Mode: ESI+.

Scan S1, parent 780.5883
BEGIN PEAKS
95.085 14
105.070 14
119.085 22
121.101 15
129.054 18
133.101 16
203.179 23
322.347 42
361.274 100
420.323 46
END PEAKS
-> The ion is C45H83NO7P+. Class: Glycerophospholipids. Retention time: 23.2 min.
Peaks: m/z 95.085 C7H11+; m/z 105.070 C8H9+; m/z 119.085 C9H11+; m/z 121.101 C9H13+; m/z 129.054 C6H9O3+; m/z 133.101 C10H13+; m/z 203.179 C15H23+; m/z 322.347 C22H44N+; m/z 361.274 C23H37O3+; m/z 420.323 C22H47NO4P+

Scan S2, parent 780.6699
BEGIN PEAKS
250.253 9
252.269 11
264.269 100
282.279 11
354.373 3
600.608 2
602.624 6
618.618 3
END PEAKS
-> C47H90NO7+; most likely C47H91NO8 as [M+H-H2O]+. No structure assigned. Retention time: 24.0 min.
Peaks: m/z 250.253 C17H32N+; m/z 252.269 C17H34N+; m/z 264.269 C18H34N+; m/z 282.279 C18H36NO+; m/z 602.624 C41H80NO+

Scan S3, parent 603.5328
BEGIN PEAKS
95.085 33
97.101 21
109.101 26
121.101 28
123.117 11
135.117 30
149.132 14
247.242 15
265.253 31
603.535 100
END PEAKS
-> The ion is C39H71O4+. Class: Glycerolipids. Retention time: 23.4 min.
Peaks: m/z 95.085 C7H11+; m/z 97.101 C7H13+; m/z 109.101 C8H13+; m/z 121.101 C9H13+; m/z 123.117 C9H15+; m/z 135.117 C10H15+; m/z 149.132 C11H17+; m/z 247.242 C18H31+; m/z 265.253 C18H33O+; m/z 603.535 C39H71O4+ (precursor)

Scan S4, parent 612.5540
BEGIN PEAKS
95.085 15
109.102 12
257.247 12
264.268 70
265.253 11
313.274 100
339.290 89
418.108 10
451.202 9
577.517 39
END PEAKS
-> The ion is C37H74NO5+. Retention time: 23.3 min.
Peaks: m/z 95.085 C7H11+; m/z 109.102 C8H13+; m/z 257.247 C16H33O2+; m/z 264.268 C18H34N+; m/z 265.253 C18H33O+; m/z 313.274 C19H37O3+; m/z 339.290 C21H39O3+; m/z 577.517 C37H69O4+

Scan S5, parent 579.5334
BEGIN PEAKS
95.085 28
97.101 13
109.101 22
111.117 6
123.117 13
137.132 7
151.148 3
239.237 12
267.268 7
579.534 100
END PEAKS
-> The ion is C37H71O4+. Class: Glycerolipids. Retention time: 24.2 min.
Peaks: m/z 95.085 C7H11+; m/z 97.101 C7H13+; m/z 109.101 C8H13+; m/z 111.117 C8H15+; m/z 123.117 C9H15+; m/z 137.132 C10H17+; m/z 151.148 C11H19+; m/z 239.237 C16H31O+; m/z 267.268 C18H35O+; m/z 579.534 C37H71O4+ (precursor)

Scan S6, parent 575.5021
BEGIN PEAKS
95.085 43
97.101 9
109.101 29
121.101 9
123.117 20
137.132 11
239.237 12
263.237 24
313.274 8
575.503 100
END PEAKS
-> The ion is C37H67O4+. Class: Glycerolipids. Retention time: 22.4 min.
Peaks: m/z 95.085 C7H11+; m/z 97.101 C7H13+; m/z 109.101 C8H13+; m/z 121.101 C9H13+; m/z 123.117 C9H15+; m/z 137.132 C10H17+; m/z 239.237 C16H31O+; m/z 263.237 C18H31O+; m/z 313.274 C19H37O3+; m/z 575.503 C37H67O4+ (precursor)

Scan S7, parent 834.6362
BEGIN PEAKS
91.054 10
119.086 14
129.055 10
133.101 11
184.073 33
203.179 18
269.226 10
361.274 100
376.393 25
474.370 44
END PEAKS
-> The ion is C49H89NO7P+. Retention time: 24.0 min.
Peaks: m/z 91.054 C7H7+; m/z 119.086 C9H11+; m/z 129.055 C6H9O3+; m/z 133.101 C10H13+; m/z 184.073 C5H15NO4P+; m/z 203.179 C15H23+; m/z 269.226 C20H29+; m/z 361.274 C23H37O3+; m/z 376.393 C26H50N+; m/z 474.370 C26H53NO4P+

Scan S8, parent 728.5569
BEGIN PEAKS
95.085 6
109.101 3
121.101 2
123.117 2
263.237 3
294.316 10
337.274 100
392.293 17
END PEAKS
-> The ion is C41H79NO7P+. Class: Glycerophospholipids. Retention time: 22.2 min.
Peaks: m/z 95.085 C7H11+; m/z 294.316 C20H40N+; m/z 337.274 C21H37O3+; m/z 392.293 C20H43NO4P+

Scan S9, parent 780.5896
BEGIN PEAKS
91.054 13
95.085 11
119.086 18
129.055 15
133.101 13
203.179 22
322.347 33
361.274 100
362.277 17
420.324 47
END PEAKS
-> The ion is C45H83NO7P+. Class: Glycerophospholipids. Retention time: 23.1 min.
Peaks: m/z 91.054 C7H7+; m/z 95.085 C7H11+; m/z 119.086 C9H11+; m/z 129.055 C6H9O3+; m/z 133.101 C10H13+; m/z 203.179 C15H23+; m/z 322.347 C22H44N+; m/z 361.274 C23H37O3+; m/z 420.324 C22H47NO4P+

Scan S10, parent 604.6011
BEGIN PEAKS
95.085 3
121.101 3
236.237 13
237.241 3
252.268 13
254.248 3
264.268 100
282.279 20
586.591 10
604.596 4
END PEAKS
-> Head-group and chain ions give ceramide: Cer 18:1;O2/22:0, C40H79NO3, [M+H-H2O]+. Retention time: 23.6 min.
Peaks: m/z 236.237 C16H30N+; m/z 252.268 C17H34N+; m/z 264.268 C18H34N+; m/z 282.279 C18H36NO+; m/z 586.591 C40H76NO+; m/z 604.596 C40H78NO2+ (precursor)

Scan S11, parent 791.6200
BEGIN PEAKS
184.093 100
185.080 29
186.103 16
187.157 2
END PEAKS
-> Unknown. Retention time: 22.2 min.

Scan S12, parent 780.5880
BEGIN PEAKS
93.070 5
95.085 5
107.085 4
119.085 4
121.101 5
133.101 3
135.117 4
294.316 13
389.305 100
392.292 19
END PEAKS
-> The ion is C45H83NO7P+. Class: Glycerophospholipids. Retention time: 22.8 min.
Peaks: m/z 93.070 C7H9+; m/z 95.085 C7H11+; m/z 119.085 C9H11+; m/z 121.101 C9H13+; m/z 294.316 C20H40N+; m/z 389.305 C25H41O3+; m/z 392.292 C20H43NO4P+

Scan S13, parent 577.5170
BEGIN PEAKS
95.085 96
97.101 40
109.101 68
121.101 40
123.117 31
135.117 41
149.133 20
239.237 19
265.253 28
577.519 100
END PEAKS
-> The ion is C37H69O4+. Retention time: 23.3 min.
Peaks: m/z 95.085 C7H11+; m/z 97.101 C7H13+; m/z 109.101 C8H13+; m/z 121.101 C9H13+; m/z 123.117 C9H15+; m/z 135.117 C10H15+; m/z 149.133 C11H17+; m/z 239.237 C16H31O+; m/z 265.253 C18H33O+; m/z 577.519 C37H69O4+ (precursor)

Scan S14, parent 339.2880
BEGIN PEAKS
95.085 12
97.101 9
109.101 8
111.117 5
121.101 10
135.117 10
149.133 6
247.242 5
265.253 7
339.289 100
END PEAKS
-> The ion is C21H39O3+. Retention time: 23.4 min.
Peaks: m/z 95.085 C7H11+; m/z 97.101 C7H13+; m/z 109.101 C8H13+; m/z 111.117 C8H15+; m/z 121.101 C9H13+; m/z 135.117 C10H15+; m/z 149.133 C11H17+; m/z 247.242 C18H31+; m/z 265.253 C18H33O+; m/z 339.289 C21H39O3+ (precursor)

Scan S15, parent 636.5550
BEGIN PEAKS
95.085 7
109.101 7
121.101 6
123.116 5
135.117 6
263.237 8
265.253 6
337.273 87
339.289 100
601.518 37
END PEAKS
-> diacylglycerol; DG 18:1_18:2; C39H70O5; [M+NH4]+. Retention time: 22.5 min.
Peaks: m/z 95.085 C7H11+; m/z 109.101 C8H13+; m/z 121.101 C9H13+; m/z 123.116 C9H15+; m/z 135.117 C10H15+; m/z 263.237 C18H31O+; m/z 265.253 C18H33O+; m/z 337.273 C21H37O3+; m/z 339.289 C21H39O3+; m/z 601.518 C39H69O4+

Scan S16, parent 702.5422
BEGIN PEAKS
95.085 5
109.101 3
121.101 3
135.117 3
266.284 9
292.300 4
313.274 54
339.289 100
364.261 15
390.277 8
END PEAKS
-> The ion is C39H77NO7P+. Class: Glycerophospholipids. Retention time: 21.8 min.
Peaks: m/z 95.085 C7H11+; m/z 266.284 C18H36N+; m/z 292.300 C20H38N+; m/z 313.274 C19H37O3+; m/z 339.289 C21H39O3+; m/z 364.261 C18H39NO4P+; m/z 390.277 C20H41NO4P+

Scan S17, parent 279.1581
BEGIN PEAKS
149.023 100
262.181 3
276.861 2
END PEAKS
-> C16H23O4+; most likely C16H22O4 as [M+H]+. No structure assigned. Class: Benzene and substituted derivatives. Retention time: 24.4 min.
Peaks: m/z 149.023 C8H5O3+
Ranked candidates for C16H22O4 [M+H]+: Dibutyl phthalate, CCCCOC(=O)c1ccccc1C(=O)OCCCC 0.30; Diisobutyl phthalate, CC(C)COC(=O)c1ccccc1C(=O)OCC(C)C 0.08; Octyl hydrogen phthalate, CCCCCCCCOC(=O)c1ccccc1C(=O)O 0.05; other 0.57

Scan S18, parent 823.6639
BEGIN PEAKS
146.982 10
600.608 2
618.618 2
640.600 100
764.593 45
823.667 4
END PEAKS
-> C46H93N2NaO6P+; most likely C46H93N2O6P as [M+Na]+. No structure assigned. Retention time: 23.9 min.
Peaks: m/z 146.982 C2H5NaO4P+; m/z 764.593 C43H84NNaO6P+; m/z 823.667 C46H93N2NaO6P+ (precursor)

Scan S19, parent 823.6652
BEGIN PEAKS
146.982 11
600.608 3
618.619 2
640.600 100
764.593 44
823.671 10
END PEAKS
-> C46H93N2NaO6P+; most likely C46H93N2O6P as [M+Na]+. No structure assigned. Class: Sphingolipids. Retention time: 24.1 min.
Peaks: m/z 146.982 C2H5NaO4P+; m/z 764.593 C43H84NNaO6P+; m/z 823.671 C46H93N2NaO6P+ (precursor)

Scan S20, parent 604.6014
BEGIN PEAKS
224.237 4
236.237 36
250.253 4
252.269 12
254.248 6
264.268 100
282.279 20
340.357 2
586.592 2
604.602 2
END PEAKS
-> Fragments are those of a ceramide. Mass fits Cer 40:1;O2, C40H79NO3, as [M+H-H2O]+. Sum composition; the individual chains are not resolved. Retention time: 24.5 min.
Peaks: m/z 224.237 C15H30N+; m/z 236.237 C16H30N+; m/z 252.269 C17H34N+; m/z 254.248 C16H32NO+; m/z 264.268 C18H34N+; m/z 282.279 C18H36NO+; m/z 604.602 C40H78NO2+ (precursor)

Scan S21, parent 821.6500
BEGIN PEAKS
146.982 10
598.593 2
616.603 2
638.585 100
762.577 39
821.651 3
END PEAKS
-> C46H91N2NaO6P+; most likely C46H91N2O6P as [M+Na]+. No structure assigned. Class: Sphingolipids. Retention time: 22.9 min.
Peaks: m/z 146.982 C2H5NaO4P+; m/z 762.577 C43H82NNaO6P+; m/z 821.651 C46H91N2NaO6P+ (precursor)

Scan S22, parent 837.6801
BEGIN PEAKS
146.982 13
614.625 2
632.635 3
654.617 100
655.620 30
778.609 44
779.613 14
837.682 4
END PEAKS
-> C47H95N2NaO6P+; most likely C47H95N2O6P as [M+Na]+. No structure assigned. Class: Sphingolipids. Retention time: 24.2 min.
Peaks: m/z 146.982 C2H5NaO4P+; m/z 778.609 C44H86NNaO6P+; m/z 837.682 C47H95N2NaO6P+ (precursor)

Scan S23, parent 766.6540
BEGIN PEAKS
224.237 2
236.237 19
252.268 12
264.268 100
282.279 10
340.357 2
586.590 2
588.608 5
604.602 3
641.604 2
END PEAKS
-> C46H88NO7+; most likely C46H89NO8 as [M+H-H2O]+. No structure assigned. Retention time: 23.7 min.
Peaks: m/z 236.237 C16H30N+; m/z 252.268 C17H34N+; m/z 264.268 C18H34N+; m/z 282.279 C18H36NO+; m/z 588.608 C40H78NO+

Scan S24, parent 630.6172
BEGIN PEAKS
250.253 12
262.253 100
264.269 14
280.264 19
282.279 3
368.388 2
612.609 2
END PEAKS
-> The ion is C42H80NO2+. Class: Fatty Acyls. Retention time: 24.6 min.
Peaks: m/z 250.253 C17H32N+; m/z 262.253 C18H32N+; m/z 264.269 C18H34N+; m/z 280.264 C18H34NO+

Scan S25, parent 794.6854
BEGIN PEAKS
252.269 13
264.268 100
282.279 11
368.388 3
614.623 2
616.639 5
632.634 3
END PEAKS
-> C48H92NO7+; most likely C48H93NO8 as [M+H-H2O]+. No structure assigned. Class: Sphingolipids. Retention time: 24.4 min.
Peaks: m/z 252.269 C17H34N+; m/z 264.268 C18H34N+; m/z 282.279 C18H36NO+; m/z 616.639 C42H82NO+

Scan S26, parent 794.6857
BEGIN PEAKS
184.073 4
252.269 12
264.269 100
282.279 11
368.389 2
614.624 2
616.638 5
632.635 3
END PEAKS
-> C48H92NO7+; most likely C48H93NO8 as [M+H-H2O]+. No structure assigned. Class: Sphingolipids. Retention time: 24.6 min.
Peaks: m/z 252.269 C17H34N+; m/z 264.269 C18H34N+; m/z 282.279 C18H36NO+; m/z 616.638 C42H82NO+

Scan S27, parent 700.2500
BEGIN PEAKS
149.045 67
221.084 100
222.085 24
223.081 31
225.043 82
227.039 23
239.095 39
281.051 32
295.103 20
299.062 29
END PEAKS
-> Unassigned. Retention time: 23.2 min.

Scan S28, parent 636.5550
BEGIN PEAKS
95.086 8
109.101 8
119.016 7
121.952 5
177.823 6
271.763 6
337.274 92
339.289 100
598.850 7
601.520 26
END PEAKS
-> DG 18:1_18:2, C39H70O5, [M+NH4]+; diacylglycerol by its class-specific fragments. Retention time: 22.6 min.
Peaks: m/z 95.086 C7H11+; m/z 109.101 C8H13+; m/z 337.274 C21H37O3+; m/z 339.289 C21H39O3+; m/z 601.520 C39H69O4+

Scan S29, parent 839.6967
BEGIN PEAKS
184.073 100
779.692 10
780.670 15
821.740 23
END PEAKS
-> [M+H]+ of SM 44:3;O2, C49H95N2O6P (rule-based lipid annotation). Retention time: 23.4 min.
Peaks: m/z 184.073 C5H15NO4P+

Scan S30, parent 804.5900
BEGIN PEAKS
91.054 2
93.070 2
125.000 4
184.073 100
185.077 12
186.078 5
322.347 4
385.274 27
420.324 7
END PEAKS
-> The ion is C47H83NO7P+. Class: Glycerophospholipids. Retention time: 22.9 min.
Peaks: m/z 184.073 C5H15NO4P+; m/z 322.347 C22H44N+; m/z 385.274 C25H37O3+; m/z 420.324 C22H47NO4P+

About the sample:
Organism: Homo sapiens
Mass spectrometer: LTQ Velos ETD
Method: LC-MS/MS lipidomics positive mode
Material: blood plasma
Clinical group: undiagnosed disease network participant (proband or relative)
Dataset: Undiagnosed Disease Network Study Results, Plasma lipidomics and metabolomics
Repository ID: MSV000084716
